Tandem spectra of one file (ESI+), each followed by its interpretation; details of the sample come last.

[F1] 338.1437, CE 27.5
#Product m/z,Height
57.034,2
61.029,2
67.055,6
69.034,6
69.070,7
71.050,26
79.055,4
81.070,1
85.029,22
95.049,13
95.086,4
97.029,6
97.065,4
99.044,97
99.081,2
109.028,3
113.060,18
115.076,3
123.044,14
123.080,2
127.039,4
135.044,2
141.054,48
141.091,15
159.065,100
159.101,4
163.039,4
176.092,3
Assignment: Likely formula C13H20O9 ([M+NH4]+, ion C13H24NO9+).
Peak assignments: 67.055 = C5H7+; 69.034 = C4H5O+; 69.070 = C5H9+; 71.050 = C4H7O+; 85.029 = C4H5O2+; 95.049 = C6H7O+; 97.029 = C5H5O2+; 99.044 = C5H7O2+; 113.060 = C6H9O2+; 123.044 = C7H7O2+; 141.054 = C7H9O3+ (loss of C6H15NO6); 141.091 = C8H13O2+ (loss of C5H11NO7); 159.065 = C7H11O4+ (loss of C6H13NO5); 159.101 = C8H15O3+ (loss of C5H9NO6); 163.039 = C9H7O3+ (loss of C4H17NO6)

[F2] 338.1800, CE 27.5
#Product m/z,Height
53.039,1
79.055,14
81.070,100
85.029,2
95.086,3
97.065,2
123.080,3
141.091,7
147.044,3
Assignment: Likely formula C14H24O8 ([M+NH4]+, ion C14H28NO8+).
Peak assignments: 79.055 = C6H7+; 81.070 = C6H9+; 141.091 = C8H13O2+ (loss of C6H15NO6)

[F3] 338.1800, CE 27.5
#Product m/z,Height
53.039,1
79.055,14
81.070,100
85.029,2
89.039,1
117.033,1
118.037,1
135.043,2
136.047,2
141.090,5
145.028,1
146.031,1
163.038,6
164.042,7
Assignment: Likely formula C14H24O8 ([M+NH4]+, ion C14H28NO8+).
Peak assignments: 79.055 = C6H7+; 81.070 = C6H9+; 141.090 = C8H13O2+ (loss of C6H15NO6); 163.038 = C9H7O3+ (loss of C5H21NO5)

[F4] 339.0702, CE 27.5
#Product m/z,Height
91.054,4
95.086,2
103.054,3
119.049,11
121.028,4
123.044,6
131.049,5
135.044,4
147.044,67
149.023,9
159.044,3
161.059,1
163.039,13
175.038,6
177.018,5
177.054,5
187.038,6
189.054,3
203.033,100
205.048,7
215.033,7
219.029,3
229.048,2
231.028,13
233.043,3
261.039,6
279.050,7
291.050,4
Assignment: Likely formula C15H14O9 ([M+H]+, ion C15H15O9+).
Peak assignments: 91.054 = C7H7+; 119.049 = C8H7O+; 123.044 = C7H7O2+; 131.049 = C9H7O+; 135.044 = C8H7O2+; 147.044 = C9H7O2+ (loss of C6H8O7); 149.023 = C8H5O3+ (loss of C7H10O6); 163.039 = C9H7O3+ (loss of C6H8O6); 175.038 = C10H7O3+ (loss of C5H8O6); 177.018 = C9H5O4+ (loss of C6H10O5); 177.054 = C10H9O3+ (loss of C5H6O6); 187.038 = C11H7O3+ (loss of C4H8O6); 203.033 = C11H7O4+ (loss of C4H8O5); 205.048 = C11H9O4+ (loss of C4H6O5); 215.033 = C12H7O4+ (loss of C3H8O5); 231.028 = C12H7O5+ (loss of C3H8O4); 261.039 = C13H9O6+ (loss of C2H6O3); 279.050 = C13H11O7+ (loss of C2H4O2); 291.050 = C14H11O7+ (loss of CH4O2)

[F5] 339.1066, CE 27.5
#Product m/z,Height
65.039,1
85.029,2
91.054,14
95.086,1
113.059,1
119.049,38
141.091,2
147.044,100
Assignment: Composition C16H19O8+; not identified further.
Peak assignments: 91.054 = C7H7+; 119.049 = C8H7O+; 147.044 = C9H7O2+ (loss of C7H12O6)

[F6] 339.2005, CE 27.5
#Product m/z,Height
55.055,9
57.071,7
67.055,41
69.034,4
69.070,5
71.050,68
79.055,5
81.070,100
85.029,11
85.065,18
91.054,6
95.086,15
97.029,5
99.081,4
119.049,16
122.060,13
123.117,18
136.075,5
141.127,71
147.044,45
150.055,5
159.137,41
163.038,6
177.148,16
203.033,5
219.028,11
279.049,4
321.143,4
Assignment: Likely formula C15H30O8 ([M+H]+, ion C15H31O8+). Likely class: Fatty Acyls.
Peak assignments: 55.055 = C4H7+; 57.071 = C4H9+; 67.055 = C5H7+; 69.070 = C5H9+; 71.050 = C4H7O+; 79.055 = C6H7+; 81.070 = C6H9+; 85.029 = C4H5O2+; 85.065 = C5H9O+; 91.054 = C7H7+; 95.086 = C7H11+; 97.029 = C5H5O2+; 99.081 = C6H11O+; 119.049 = C8H7O+; 123.117 = C9H15+; 141.127 = C9H17O+ (loss of C6H14O7); 147.044 = C9H7O2+ (loss of C6H24O6); 159.137 = C9H19O2+ (loss of C6H12O6); 163.038 = C9H7O3+ (loss of C6H24O5); 177.148 = C9H21O3+ (loss of C6H10O5)

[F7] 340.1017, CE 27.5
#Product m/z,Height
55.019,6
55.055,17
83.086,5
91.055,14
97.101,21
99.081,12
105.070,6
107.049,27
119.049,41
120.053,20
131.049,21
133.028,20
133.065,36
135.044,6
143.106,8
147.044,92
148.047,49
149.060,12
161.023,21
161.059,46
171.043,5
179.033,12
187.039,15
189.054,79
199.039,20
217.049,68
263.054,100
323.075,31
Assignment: Likely formula C15H14O8 ([M+NH4]+, ion C15H18NO8+).
Peak assignments: 55.019 = C3H3O+; 55.055 = C4H7+; 83.086 = C6H11+; 91.055 = C7H7+; 97.101 = C7H13+; 99.081 = C6H11O+; 105.070 = C8H9+; 107.049 = C7H7O+; 119.049 = C8H7O+; 131.049 = C9H7O+; 133.028 = C8H5O2+; 133.065 = C9H9O+; 135.044 = C8H7O2+; 147.044 = C9H7O2+ (loss of C6H11NO6); 149.060 = C9H9O2+ (loss of C6H9NO6); 161.023 = C9H5O3+ (loss of C6H13NO5); 161.059 = C10H9O2+ (loss of C5H9NO6); 171.043 = C11H7O2+ (loss of C4H11NO6); 179.033 = C9H7O4+ (loss of C6H11NO4); 187.039 = C11H7O3+ (loss of C4H11NO5); 189.054 = C11H9O3+ (loss of C4H9NO5); 199.039 = C12H7O3+ (loss of C3H11NO5); 217.049 = C12H9O4+ (loss of C3H9NO4); 263.054 = C13H11O6+ (loss of C2H7NO2); 323.075 = C15H15O8+ (loss of NH3)

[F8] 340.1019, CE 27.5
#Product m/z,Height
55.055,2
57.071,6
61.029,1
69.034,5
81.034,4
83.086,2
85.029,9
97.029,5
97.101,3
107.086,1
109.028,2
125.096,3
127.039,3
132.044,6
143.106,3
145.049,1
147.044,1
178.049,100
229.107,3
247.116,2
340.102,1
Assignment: Likely formula C15H17NO8 ([M+H]+, ion C15H18NO8+).
Possible structures for C15H17NO8 [M+H]+ (probability): 6% O=c1[nH]c2ccccc2c(O)c1OC1OC(CO)C(O)C(O)C1O (in silico); 5% O=c1[nH]c2ccccc2c(OC2OC(CO)C(O)C(O)C2O)c1O; 89% other
Peak assignments: 57.071 = C4H9+; 69.034 = C4H5O+; 81.034 = C5H5O+; 85.029 = C4H5O2+; 97.029 = C5H5O2+; 132.044 = C8H6NO+; 178.049 = C9H8NO3+ (loss of C6H10O5); 340.102 = precursor

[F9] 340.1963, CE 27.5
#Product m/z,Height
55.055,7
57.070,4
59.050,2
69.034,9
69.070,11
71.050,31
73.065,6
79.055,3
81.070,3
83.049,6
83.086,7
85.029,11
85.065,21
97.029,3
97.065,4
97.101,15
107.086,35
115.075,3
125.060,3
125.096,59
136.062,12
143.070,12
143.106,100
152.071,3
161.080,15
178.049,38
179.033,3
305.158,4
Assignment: Composition C14H30NO8+; not identified further.
Peak assignments: 55.055 = C4H7+; 69.034 = C4H5O+; 69.070 = C5H9+; 71.050 = C4H7O+; 73.065 = C4H9O+; 83.049 = C5H7O+; 83.086 = C6H11+; 85.029 = C4H5O2+; 85.065 = C5H9O+; 97.065 = C6H9O+; 97.101 = C7H13+; 107.086 = C8H11+; 125.096 = C8H13O+; 143.070 = C7H11O3+ (loss of C7H19NO5); 143.106 = C8H15O2+ (loss of C6H15NO6); 161.080 = C7H13O4+ (loss of C7H17NO4); 178.049 = C9H8NO3+ (loss of C5H22O5)

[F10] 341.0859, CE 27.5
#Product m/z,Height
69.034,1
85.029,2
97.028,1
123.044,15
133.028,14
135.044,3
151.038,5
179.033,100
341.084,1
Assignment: C15H16O9, seen as [M+H]+. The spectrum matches Esculin, O=c1ccc2cc(OC3OC(CO)C(O)C(O)C3O)c(O)cc2o1 (MSI level 2). The isomer Cichoriin (O=c1ccc2cc(O)c(OC3OC(CO)C(O)C(O)C3O)cc2o1) fits about as well. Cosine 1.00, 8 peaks.
Peak assignments: 69.034 = C4H5O+; 85.029 = C4H5O2+; 97.028 = C5H5O2+; 123.044 = C7H7O2+; 133.028 = C8H5O2+; 135.044 = C8H7O2+; 151.038 = C8H7O3+ (loss of C7H10O6); 179.033 = C9H7O4+ (loss of C6H10O5); 341.084 = precursor

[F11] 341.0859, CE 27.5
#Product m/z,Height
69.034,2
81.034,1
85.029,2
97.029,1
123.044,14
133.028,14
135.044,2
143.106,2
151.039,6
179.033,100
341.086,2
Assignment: Esculin, C15H16O9, [M+H]+, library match (level 2). SMILES O=c1ccc2cc(OC3OC(CO)C(O)C(O)C3O)c(O)cc2o1 The spectrum does not separate it from Cichoriin (O=c1ccc2cc(O)c(OC3OC(CO)C(O)C(O)C3O)cc2o1). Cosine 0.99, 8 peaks.
Peak assignments: 69.034 = C4H5O+; 85.029 = C4H5O2+; 97.029 = C5H5O2+; 123.044 = C7H7O2+; 133.028 = C8H5O2+; 135.044 = C8H7O2+; 151.039 = C8H7O3+ (loss of C7H10O6); 179.033 = C9H7O4+ (loss of C6H10O5); 341.086 = precursor

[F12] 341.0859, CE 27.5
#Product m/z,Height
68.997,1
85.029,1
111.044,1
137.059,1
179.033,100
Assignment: Composition C15H17O9+; not identified further. Likely class: Coumarins and derivatives.
Peak assignments: 179.033 = C9H7O4+ (loss of C6H10O5)

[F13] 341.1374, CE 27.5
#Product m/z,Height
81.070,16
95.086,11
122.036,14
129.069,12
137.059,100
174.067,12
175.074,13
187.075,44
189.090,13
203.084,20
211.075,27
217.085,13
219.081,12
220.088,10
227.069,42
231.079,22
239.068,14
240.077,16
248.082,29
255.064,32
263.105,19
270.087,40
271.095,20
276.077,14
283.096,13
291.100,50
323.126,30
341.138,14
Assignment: Composition C20H21O5+; not identified further.
Peak assignments: 81.070 = C6H9+; 95.086 = C7H11+; 122.036 = C7H6O2+•; 129.069 = C10H9+; 137.059 = C8H9O2+; 174.067 = C11H10O2+•; 187.075 = C12H11O2+ (loss of C8H10O3); 189.090 = C12H13O2+ (loss of C8H8O3); 211.075 = C14H11O2+ (loss of C6H10O3); 217.085 = C13H13O3+ (loss of C7H8O2); 219.081 = C16H11O+ (loss of C4H10O4); 227.069 = C14H11O3+ (loss of C6H10O2); 231.079 = C17H11O+ (loss of C3H10O4); 255.064 = C15H11O4+ (loss of C5H10O); 270.087 = C16H14O4+•; 271.095 = C16H15O4+ (loss of C4H6O); 276.077 = C18H12O3+•; 283.096 = C17H15O4+ (loss of C3H6O); 291.100 = C19H15O3+ (loss of CH6O2); 341.138 = precursor

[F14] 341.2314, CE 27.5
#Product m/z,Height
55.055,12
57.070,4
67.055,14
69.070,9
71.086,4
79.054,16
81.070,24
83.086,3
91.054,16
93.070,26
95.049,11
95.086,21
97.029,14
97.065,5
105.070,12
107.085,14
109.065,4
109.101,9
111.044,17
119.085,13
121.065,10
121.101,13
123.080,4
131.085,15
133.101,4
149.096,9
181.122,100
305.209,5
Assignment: Likely formula C19H32O5 ([M+H]+, ion C19H33O5+).
Peak assignments: 55.055 = C4H7+; 57.070 = C4H9+; 67.055 = C5H7+; 69.070 = C5H9+; 79.054 = C6H7+; 81.070 = C6H9+; 91.054 = C7H7+; 93.070 = C7H9+; 95.049 = C6H7O+; 95.086 = C7H11+; 97.029 = C5H5O2+; 97.065 = C6H9O+; 105.070 = C8H9+; 107.085 = C8H11+; 109.065 = C7H9O+; 109.101 = C8H13+; 111.044 = C6H7O2+; 119.085 = C9H11+; 121.065 = C8H9O+; 121.101 = C9H13+; 131.085 = C10H11+; 133.101 = C10H13+; 149.096 = C10H13O+ (loss of C9H20O4); 181.122 = C11H17O2+ (loss of C8H16O3)

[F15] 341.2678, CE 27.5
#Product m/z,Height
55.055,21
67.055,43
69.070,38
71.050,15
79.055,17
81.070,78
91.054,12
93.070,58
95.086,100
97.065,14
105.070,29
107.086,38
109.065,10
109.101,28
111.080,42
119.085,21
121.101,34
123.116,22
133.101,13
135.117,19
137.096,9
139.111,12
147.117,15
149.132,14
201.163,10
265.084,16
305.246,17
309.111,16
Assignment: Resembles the [M+H]+ spectrum of FA 20:3;O2 (m/z 339.2530); the precursor differs by +H2. So [M+H]+ of C20H36O4. Reads as two more hydrogens (a reduced form). The scaffold is a hypothesis.
Peak assignments: 55.055 = C4H7+; 67.055 = C5H7+; 69.070 = C5H9+; 79.055 = C6H7+; 81.070 = C6H9+; 91.054 = C7H7+; 93.070 = C7H9+; 95.086 = C7H11+; 97.065 = C6H9O+; 105.070 = C8H9+; 107.086 = C8H11+; 109.065 = C7H9O+; 109.101 = C8H13+; 111.080 = C7H11O+; 119.085 = C9H11+; 121.101 = C9H13+; 123.116 = C9H15+; 133.101 = C10H13+; 135.117 = C10H15+; 137.096 = C9H13O+; 147.117 = C11H15+ (loss of C9H22O4); 149.132 = C11H17+ (loss of C9H20O4); 305.246 = C20H33O2+ (loss of 2 H2O)

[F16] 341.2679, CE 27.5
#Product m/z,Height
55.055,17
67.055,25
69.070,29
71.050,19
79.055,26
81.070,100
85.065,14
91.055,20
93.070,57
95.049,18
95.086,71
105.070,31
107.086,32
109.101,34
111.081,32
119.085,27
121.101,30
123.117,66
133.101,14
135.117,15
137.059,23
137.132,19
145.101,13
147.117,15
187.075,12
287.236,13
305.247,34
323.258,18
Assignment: Composition C20H37O4+; not identified further.
Peak assignments: 55.055 = C4H7+; 67.055 = C5H7+; 69.070 = C5H9+; 71.050 = C4H7O+; 79.055 = C6H7+; 81.070 = C6H9+; 85.065 = C5H9O+; 91.055 = C7H7+; 93.070 = C7H9+; 95.049 = C6H7O+; 95.086 = C7H11+; 105.070 = C8H9+; 107.086 = C8H11+; 109.101 = C8H13+; 111.081 = C7H11O+; 119.085 = C9H11+; 121.101 = C9H13+; 123.117 = C9H15+; 133.101 = C10H13+; 135.117 = C10H15+; 137.059 = C8H9O2+; 137.132 = C10H17+; 145.101 = C11H13+ (loss of C9H24O4); 147.117 = C11H15+ (loss of C9H22O4); 305.247 = C20H33O2+ (loss of 2 H2O); 323.258 = C20H35O3+ (loss of H2O)

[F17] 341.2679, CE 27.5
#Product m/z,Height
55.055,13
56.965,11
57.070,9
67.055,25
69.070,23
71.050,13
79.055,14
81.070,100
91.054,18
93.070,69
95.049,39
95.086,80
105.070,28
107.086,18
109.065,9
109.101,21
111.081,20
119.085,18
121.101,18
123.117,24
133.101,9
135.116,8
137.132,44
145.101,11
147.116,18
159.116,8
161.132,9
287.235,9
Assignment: Likely formula C20H36O4 ([M+H]+, ion C20H37O4+).
Peak assignments: 55.055 = C4H7+; 57.070 = C4H9+; 67.055 = C5H7+; 69.070 = C5H9+; 71.050 = C4H7O+; 79.055 = C6H7+; 81.070 = C6H9+; 91.054 = C7H7+; 93.070 = C7H9+; 95.049 = C6H7O+; 95.086 = C7H11+; 105.070 = C8H9+; 107.086 = C8H11+; 109.065 = C7H9O+; 109.101 = C8H13+; 111.081 = C7H11O+; 119.085 = C9H11+; 121.101 = C9H13+; 123.117 = C9H15+; 133.101 = C10H13+; 135.116 = C10H15+; 137.132 = C10H17+; 145.101 = C11H13+ (loss of C9H24O4); 147.116 = C11H15+ (loss of C9H22O4); 159.116 = C12H15+ (loss of C8H22O4); 161.132 = C12H17+ (loss of C8H20O4)

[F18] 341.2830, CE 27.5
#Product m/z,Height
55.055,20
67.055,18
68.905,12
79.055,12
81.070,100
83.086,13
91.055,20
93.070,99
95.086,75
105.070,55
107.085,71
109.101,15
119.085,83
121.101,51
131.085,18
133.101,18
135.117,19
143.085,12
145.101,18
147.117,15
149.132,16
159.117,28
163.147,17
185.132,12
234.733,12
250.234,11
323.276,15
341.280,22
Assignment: Composition C24H37O+; not identified further.
Peak assignments: 55.055 = C4H7+; 67.055 = C5H7+; 79.055 = C6H7+; 81.070 = C6H9+; 83.086 = C6H11+; 91.055 = C7H7+; 93.070 = C7H9+; 95.086 = C7H11+; 105.070 = C8H9+; 107.085 = C8H11+; 109.101 = C8H13+; 119.085 = C9H11+; 121.101 = C9H13+; 131.085 = C10H11+; 133.101 = C10H13+; 135.117 = C10H15+; 143.085 = C11H11+ (loss of C13H26O); 145.101 = C11H13+ (loss of C13H24O); 147.117 = C11H15+ (loss of C13H22O); 149.132 = C11H17+ (loss of C13H20O); 159.117 = C12H15+ (loss of C12H22O); 185.132 = C14H17+ (loss of C10H20O); 341.280 = precursor

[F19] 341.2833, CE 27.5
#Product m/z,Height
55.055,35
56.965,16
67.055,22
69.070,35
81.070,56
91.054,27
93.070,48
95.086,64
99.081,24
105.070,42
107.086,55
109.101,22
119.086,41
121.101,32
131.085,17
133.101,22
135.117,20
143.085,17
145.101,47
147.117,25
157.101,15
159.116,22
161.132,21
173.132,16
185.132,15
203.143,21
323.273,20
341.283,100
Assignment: Composition C24H37O+; not identified further.
Peak assignments: 55.055 = C4H7+; 67.055 = C5H7+; 69.070 = C5H9+; 81.070 = C6H9+; 91.054 = C7H7+; 93.070 = C7H9+; 95.086 = C7H11+; 99.081 = C6H11O+; 105.070 = C8H9+; 107.086 = C8H11+; 109.101 = C8H13+; 119.086 = C9H11+; 121.101 = C9H13+; 131.085 = C10H11+; 133.101 = C10H13+; 135.117 = C10H15+; 143.085 = C11H11+ (loss of C13H26O); 145.101 = C11H13+ (loss of C13H24O); 147.117 = C11H15+ (loss of C13H22O); 157.101 = C12H13+ (loss of C12H24O); 159.116 = C12H15+ (loss of C12H22O); 161.132 = C12H17+ (loss of C12H20O); 173.132 = C13H17+ (loss of C11H20O); 185.132 = C14H17+ (loss of C10H20O); 203.143 = C14H19O+ (loss of C10H18); 323.273 = C24H35+ (loss of H2O); 341.283 = precursor

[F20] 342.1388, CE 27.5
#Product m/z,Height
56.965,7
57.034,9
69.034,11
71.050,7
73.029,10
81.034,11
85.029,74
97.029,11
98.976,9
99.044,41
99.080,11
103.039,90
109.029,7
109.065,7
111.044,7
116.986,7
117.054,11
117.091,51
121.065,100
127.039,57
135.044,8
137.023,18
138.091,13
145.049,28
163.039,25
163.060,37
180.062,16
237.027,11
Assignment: Likely formula C12H20O10 ([M+NH4]+, ion C12H24NO10+).
Possible structures for C12H20O10 [M+NH4]+ (probability): 5% CC(O)(CC(=O)O)CC(=O)OC1OC(CO)C(O)C(O)C1O (in silico); 5% CC(O)(CC(=O)O)CC(=O)OCC1OC(O)C(O)C(O)C1O; 90% other
Peak assignments: 57.034 = C3H5O+; 69.034 = C4H5O+; 71.050 = C4H7O+; 73.029 = C3H5O2+; 81.034 = C5H5O+; 85.029 = C4H5O2+; 97.029 = C5H5O2+; 99.044 = C5H7O2+; 99.080 = C6H11O+; 103.039 = C4H7O3+; 109.029 = C6H5O2+; 109.065 = C7H9O+; 111.044 = C6H7O2+; 117.054 = C5H9O3+; 117.091 = C6H13O2+; 121.065 = C8H9O+; 127.039 = C6H7O3+; 135.044 = C8H7O2+; 137.023 = C7H5O3+; 145.049 = C6H9O4+ (loss of C6H15NO6); 163.039 = C9H7O3+ (loss of C3H17NO7); 163.060 = C6H11O5+ (loss of C6H13NO5)

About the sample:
Organism listed for the study: Nerium oleander
Acquired on: Q Exactive
Data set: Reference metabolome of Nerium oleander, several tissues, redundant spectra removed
